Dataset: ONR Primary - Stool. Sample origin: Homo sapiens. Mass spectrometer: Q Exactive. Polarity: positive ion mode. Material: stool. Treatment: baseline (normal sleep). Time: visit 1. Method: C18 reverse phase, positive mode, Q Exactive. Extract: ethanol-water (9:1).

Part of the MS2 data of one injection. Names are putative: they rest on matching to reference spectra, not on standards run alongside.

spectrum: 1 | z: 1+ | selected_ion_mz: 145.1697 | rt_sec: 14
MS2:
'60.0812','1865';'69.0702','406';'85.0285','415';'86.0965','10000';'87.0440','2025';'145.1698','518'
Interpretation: Composition C8H21N2+; not identified further.
Structure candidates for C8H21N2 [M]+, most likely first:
  C[N+](C)(C)CCCCCN (45%)
  other (55%)
Fragment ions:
  145.1698 = C8H21N2+ (precursor)
  86.0965 = C5H12N+ (loss of C3H9N)
  69.0702 = C5H9+ (loss of C3H12N2)
  60.0812 = C3H10N+ (loss of C5H11N)

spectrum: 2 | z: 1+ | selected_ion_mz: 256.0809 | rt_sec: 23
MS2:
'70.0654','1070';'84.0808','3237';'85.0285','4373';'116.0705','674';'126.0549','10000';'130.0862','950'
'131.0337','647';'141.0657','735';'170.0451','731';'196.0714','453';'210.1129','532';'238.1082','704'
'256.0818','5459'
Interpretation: Composition C11H14NO6+; not identified further.
Structure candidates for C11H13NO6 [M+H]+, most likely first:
  Diroximel, COC(=O)C=CC(=O)OCCN1C(=O)CCC1=O (35%)
  2-(3-hydroxy-2-methyl-4-oxo-1-pyridinyl)pentanedioic acid, Cc1c(O)c(=O)ccn1C(CCC(=O)O)C(=O)O (20%)
  other (45%)
Fragment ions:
  256.0818 = C11H14NO6+ (precursor)
  170.0451 = C7H8NO4+ (loss of C4H6O2)
  131.0337 = C5H7O4+
  126.0549 = C6H8NO2+
  116.0705 = C5H10NO2+
  85.0285 = C4H5O2+
  84.0808 = C5H10N+
  70.0654 = C4H8N+

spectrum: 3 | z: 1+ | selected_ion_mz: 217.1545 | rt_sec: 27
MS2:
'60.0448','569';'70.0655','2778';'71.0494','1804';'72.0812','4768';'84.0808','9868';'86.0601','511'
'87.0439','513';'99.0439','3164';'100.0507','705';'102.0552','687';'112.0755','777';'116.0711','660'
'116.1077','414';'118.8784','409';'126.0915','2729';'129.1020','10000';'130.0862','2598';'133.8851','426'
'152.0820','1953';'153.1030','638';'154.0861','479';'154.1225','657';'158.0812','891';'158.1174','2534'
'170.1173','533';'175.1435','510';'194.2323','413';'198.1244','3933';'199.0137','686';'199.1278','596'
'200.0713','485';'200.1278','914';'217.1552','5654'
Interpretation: Ion C10H21N2O3+, likely [M+H]+ of C10H20N2O3; structure open.
Structure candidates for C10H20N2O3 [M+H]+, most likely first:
  ethyl (2S)-2-acetamido-6-aminohexanoate, CCOC(=O)C(CCCCN)NC(C)=O (15%)
  Lys-C4:0, CCCC(=O)NC(CCCCN)C(=O)O (4%)
  other (81%)
Fragment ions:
  217.1552 = C10H21N2O3+ (precursor)
  200.1278 = C10H18NO3+ (loss of NH3)
  175.1435 = C8H19N2O2+ (loss of C2H2O)
  170.1173 = C9H16NO2+ (loss of CH5NO)
  158.1174 = C8H16NO2+ (loss of C2H5NO)
  158.0812 = C7H12NO3+ (loss of C3H9N)
  154.1225 = C9H16NO+ (loss of CH5NO2)
  153.1030 = C8H13N2O+ (loss of C2H8O2)
  130.0862 = C6H12NO2+ (loss of C4H9NO)
  129.1020 = C6H13N2O+ (loss of C4H8O2)
  126.0915 = C7H12NO+ (loss of C3H9NO2)
  116.1077 = C6H14NO+
  116.0711 = C5H10NO2+
  112.0755 = C6H10NO+
  102.0552 = C4H8NO2+
  99.0439 = C5H7O2+
  87.0439 = C4H7O2+
  86.0601 = C4H8NO+
  84.0808 = C5H10N+
  72.0812 = C4H10N+
  71.0494 = C4H7O+
  70.0655 = C4H8N+
  60.0448 = C2H6NO+

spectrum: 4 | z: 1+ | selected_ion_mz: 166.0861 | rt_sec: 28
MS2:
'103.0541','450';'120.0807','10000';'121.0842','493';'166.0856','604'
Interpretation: C9H11NO2, seen as [M+H]+. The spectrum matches Phenylalanine, NC(Cc1ccccc1)C(=O)O (MSI level 2).
Fragment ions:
  166.0856 = C9H12NO2+ (precursor)
  120.0807 = C8H10N+ (loss of CH2O2)
  103.0541 = C8H7+ (loss of CH5NO2)

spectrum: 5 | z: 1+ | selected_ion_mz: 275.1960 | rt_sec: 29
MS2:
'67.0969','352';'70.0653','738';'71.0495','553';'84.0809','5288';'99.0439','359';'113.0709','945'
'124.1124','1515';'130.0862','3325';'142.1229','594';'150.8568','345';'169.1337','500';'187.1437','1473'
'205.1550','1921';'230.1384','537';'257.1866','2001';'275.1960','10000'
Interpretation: Ion C13H27N2O4+, likely [M+H]+ of C13H26N2O4; structure open. Likely class: Carboxylic acids and derivatives.
Fragment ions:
  275.1960 = C13H27N2O4+ (precursor)
  257.1866 = C13H25N2O3+ (loss of H2O)
  230.1384 = C11H20NO4+ (loss of C2H7N)
  205.1550 = C9H21N2O3+ (loss of C4H6O)
  187.1437 = C9H19N2O2+ (loss of C4H8O2)
  169.1337 = C9H17N2O+
  142.1229 = C8H16NO+
  130.0862 = C6H12NO2+
  124.1124 = C8H14N+
  113.0709 = C5H9N2O+
  99.0439 = C5H7O2+
  84.0809 = C5H10N+
  71.0495 = C4H7O+
  70.0653 = C4H8N+

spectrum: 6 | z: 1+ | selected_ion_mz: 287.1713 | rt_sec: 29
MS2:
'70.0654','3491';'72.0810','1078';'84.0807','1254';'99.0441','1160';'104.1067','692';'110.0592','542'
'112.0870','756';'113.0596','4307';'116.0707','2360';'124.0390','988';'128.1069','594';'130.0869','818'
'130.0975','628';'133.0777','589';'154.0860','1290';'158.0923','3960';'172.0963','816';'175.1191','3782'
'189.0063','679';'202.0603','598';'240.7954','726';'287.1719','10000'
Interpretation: Ion C12H23N4O4+, likely [M+H]+ of C12H22N4O4; structure open. Likely class: Carboxylic acids and derivatives.
Structure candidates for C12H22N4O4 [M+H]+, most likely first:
  CC(=O)CCCC(=O)NC(CCCNC(=N)N)C(=O)O (in silico) (18%)
  other (82%)
Fragment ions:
  287.1719 = C12H23N4O4+ (precursor)
  175.1191 = C6H15N4O2+
  172.0963 = C8H14NO3+
  158.0923 = C6H12N3O2+
  154.0860 = C8H12NO2+
  130.0975 = C5H12N3O+
  130.0869 = C6H12NO2+
  128.1069 = C7H14NO+
  124.0390 = C6H6NO2+
  116.0707 = C5H10NO2+
  113.0596 = C6H9O2+
  112.0870 = C5H10N3+
  110.0592 = C6H8NO+
  104.1067 = C5H14NO+
  99.0441 = C5H7O2+
  84.0807 = C5H10N+
  72.0810 = C4H10N+
  70.0654 = C4H8N+

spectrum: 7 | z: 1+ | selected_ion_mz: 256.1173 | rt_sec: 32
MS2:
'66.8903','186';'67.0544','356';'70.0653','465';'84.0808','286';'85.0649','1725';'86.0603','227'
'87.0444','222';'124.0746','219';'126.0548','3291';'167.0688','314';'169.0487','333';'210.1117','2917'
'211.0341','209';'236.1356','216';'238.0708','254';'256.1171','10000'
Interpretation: Ion C12H18NO5+, likely [M+H]+ of C12H17NO5; structure open.
Fragment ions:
  256.1171 = C12H18NO5+ (precursor)
  210.1117 = C11H16NO3+ (loss of CH2O2)
  169.0487 = C8H9O4+ (loss of C4H9NO)
  126.0548 = C6H8NO2+
  87.0444 = C4H7O2+
  86.0603 = C4H8NO+
  85.0649 = C5H9O+
  84.0808 = C5H10N+
  70.0653 = C4H8N+
  67.0544 = C5H7+

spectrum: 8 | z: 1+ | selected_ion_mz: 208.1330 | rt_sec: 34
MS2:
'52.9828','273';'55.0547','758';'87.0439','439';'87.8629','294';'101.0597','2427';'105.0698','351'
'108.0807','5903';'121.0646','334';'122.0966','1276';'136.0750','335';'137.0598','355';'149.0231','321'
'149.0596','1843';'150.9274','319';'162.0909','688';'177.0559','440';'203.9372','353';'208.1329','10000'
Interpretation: Composition C12H18NO2+; not identified further.
Fragment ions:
  208.1329 = C12H18NO2+ (precursor)
  162.0909 = C10H12NO+ (loss of C2H6O)
  149.0596 = C9H9O2+ (loss of C3H9N)
  137.0598 = C8H9O2+ (loss of C4H9N)
  136.0750 = C8H10NO+ (loss of C4H8O)
  122.0966 = C8H12N+ (loss of C4H6O2)
  121.0646 = C8H9O+ (loss of C4H9NO)
  108.0807 = C7H10N+
  105.0698 = C8H9+
  101.0597 = C5H9O2+
  87.0439 = C4H7O2+
  55.0547 = C4H7+

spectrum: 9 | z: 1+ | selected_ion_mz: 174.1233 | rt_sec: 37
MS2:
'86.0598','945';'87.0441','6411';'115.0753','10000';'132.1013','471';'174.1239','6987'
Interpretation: Ion C7H16N3O2+, likely [M+H]+ of C7H15N3O2; structure open.
Structure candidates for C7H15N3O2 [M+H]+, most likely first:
  ethyl 4-(diaminomethylideneamino)butanoate, CCOC(=O)CCCNC(=N)N (in silico) (17%)
  other (83%)
Fragment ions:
  174.1239 = C7H16N3O2+ (precursor)
  132.1013 = C6H14NO2+ (loss of CH2N2)
  115.0753 = C6H11O2+ (loss of CH5N3)
  87.0441 = C4H7O2+ (loss of C3H9N3)
  86.0598 = C4H8NO+ (loss of C3H8N2O)

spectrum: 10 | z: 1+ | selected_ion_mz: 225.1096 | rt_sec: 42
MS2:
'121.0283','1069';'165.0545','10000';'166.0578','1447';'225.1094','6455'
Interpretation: Unknown.

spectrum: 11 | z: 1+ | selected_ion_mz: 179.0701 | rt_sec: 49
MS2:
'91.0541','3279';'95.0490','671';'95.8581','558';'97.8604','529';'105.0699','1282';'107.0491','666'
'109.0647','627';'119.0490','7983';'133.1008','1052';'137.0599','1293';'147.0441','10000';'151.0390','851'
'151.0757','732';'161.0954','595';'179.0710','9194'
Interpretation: Composition C10H11O3+; not identified further.
Structure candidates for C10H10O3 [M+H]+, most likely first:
  Methyl 4-hydroxycinnamate, COC(=O)C=Cc1ccc(O)cc1 (30%)
  Coniferyl aldehyde, COc1cc(C=CC=O)ccc1O (12%)
  other (58%)
Fragment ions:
  179.0710 = C10H11O3+ (precursor)
  151.0757 = C9H11O2+ (loss of CO)
  151.0390 = C8H7O3+ (loss of C2H4)
  147.0441 = C9H7O2+ (loss of CH4O)
  137.0599 = C8H9O2+ (loss of C2H2O)
  119.0490 = C8H7O+ (loss of C2H4O2)
  109.0647 = C7H9O+ (loss of C3H2O2)
  107.0491 = C7H7O+ (loss of C3H4O2)
  105.0699 = C8H9+ (loss of C2H2O3)
  95.0490 = C6H7O+ (loss of C4H4O2)
  91.0541 = C7H7+ (loss of C3H4O3)

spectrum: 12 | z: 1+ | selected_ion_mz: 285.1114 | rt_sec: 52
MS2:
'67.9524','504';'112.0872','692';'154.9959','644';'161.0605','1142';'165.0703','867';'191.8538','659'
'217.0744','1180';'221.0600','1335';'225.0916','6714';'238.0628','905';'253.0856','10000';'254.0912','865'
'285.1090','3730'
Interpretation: Composition C17H17O4+; not identified further.
Fragment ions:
  285.1090 = C17H17O4+ (precursor)
  253.0856 = C16H13O3+ (loss of CH4O)
  225.0916 = C15H13O2+ (loss of C2H4O2)
  221.0600 = C15H9O2+ (loss of C2H8O2)
  165.0703 = C13H9+
  161.0605 = C10H9O2+

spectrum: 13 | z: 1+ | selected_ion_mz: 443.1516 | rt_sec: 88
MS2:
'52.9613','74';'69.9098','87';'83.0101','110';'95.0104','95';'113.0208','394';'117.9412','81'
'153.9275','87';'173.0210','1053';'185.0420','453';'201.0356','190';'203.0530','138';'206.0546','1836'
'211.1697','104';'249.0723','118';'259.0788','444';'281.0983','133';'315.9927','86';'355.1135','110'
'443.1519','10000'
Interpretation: Ion C18H28NaO11+, likely [M+Na]+ of C18H28O11; structure open.
Fragment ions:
  443.1519 = C18H28NaO11+ (precursor)
  259.0788 = C9H16NaO7+
  249.0723 = C11H14NaO5+
  211.1697 = C13H23O2+
  206.0546 = C9H11NaO4+•
  203.0530 = C6H12NaO6+
  185.0420 = C6H10NaO5+
  173.0210 = C8H6NaO3+
  113.0208 = C3H6NaO3+
  95.0104 = C3H4NaO2+
  83.0101 = C2H4NaO2+

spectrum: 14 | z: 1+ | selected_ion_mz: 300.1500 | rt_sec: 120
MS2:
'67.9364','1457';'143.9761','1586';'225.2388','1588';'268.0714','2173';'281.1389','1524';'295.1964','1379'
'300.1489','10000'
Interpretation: Unknown.

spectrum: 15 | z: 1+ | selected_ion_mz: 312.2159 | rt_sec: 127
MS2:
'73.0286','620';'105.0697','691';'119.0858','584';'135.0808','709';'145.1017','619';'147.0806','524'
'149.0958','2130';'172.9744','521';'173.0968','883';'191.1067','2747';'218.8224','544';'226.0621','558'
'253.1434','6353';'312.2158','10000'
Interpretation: Ion C17H30NO4+, likely [M]+ of C17H30NO4; structure open.
Structure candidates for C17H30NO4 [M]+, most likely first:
  C[N+](C)(C)CCOC(=O)CC1CCC(=O)C1CC=CCCO (in silico) (11%)
  other (89%)
Fragment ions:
  312.2158 = C17H30NO4+ (precursor)
  253.1434 = C14H21O4+ (loss of C3H9N)
  149.0958 = C10H13O+
  147.0806 = C10H11O+
  145.1017 = C11H13+
  135.0808 = C9H11O+
  119.0858 = C9H11+
  105.0697 = C8H9+
  73.0286 = C3H5O2+

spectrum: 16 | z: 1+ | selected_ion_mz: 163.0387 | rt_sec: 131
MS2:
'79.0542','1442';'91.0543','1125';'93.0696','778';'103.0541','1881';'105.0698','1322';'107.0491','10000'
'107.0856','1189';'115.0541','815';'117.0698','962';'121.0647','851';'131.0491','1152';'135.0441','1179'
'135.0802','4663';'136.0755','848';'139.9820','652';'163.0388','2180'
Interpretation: Composition C9H7O3+; not identified further.
Fragment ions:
  163.0388 = C9H7O3+ (precursor)
  135.0441 = C8H7O2+ (loss of CO)
  107.0491 = C7H7O+ (loss of C2O2)
  91.0543 = C7H7+ (loss of C2O3)
  79.0542 = C6H7+ (loss of C3O3)

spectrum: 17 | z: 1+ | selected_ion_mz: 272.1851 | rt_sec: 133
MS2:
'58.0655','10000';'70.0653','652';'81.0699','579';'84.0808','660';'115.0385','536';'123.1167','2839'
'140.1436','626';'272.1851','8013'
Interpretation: Ion C14H26NO4+, likely [M+H]+ of C14H25NO4; structure open.
Structure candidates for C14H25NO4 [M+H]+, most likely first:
  COC(=O)CCC(=O)OC1CC(C)(C)NC(C)(C)C1 (25%)
  CC1(C)CC(OC(=O)CCCC(=O)O)CC(C)(C)N1 (23%)
  CC(CC(=O)OC1CC(C)(C)NC(C)(C)C1)C(=O)O (4%)
  other (48%)
Fragment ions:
  272.1851 = C14H26NO4+ (precursor)
  140.1436 = C9H18N+
  123.1167 = C9H15+
  115.0385 = C5H7O3+
  84.0808 = C5H10N+
  81.0699 = C6H9+
  70.0653 = C4H8N+
  58.0655 = C3H8N+

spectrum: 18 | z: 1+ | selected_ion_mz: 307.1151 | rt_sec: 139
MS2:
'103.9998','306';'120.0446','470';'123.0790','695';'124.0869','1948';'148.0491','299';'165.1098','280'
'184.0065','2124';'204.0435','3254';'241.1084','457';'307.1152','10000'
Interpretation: No annotation.
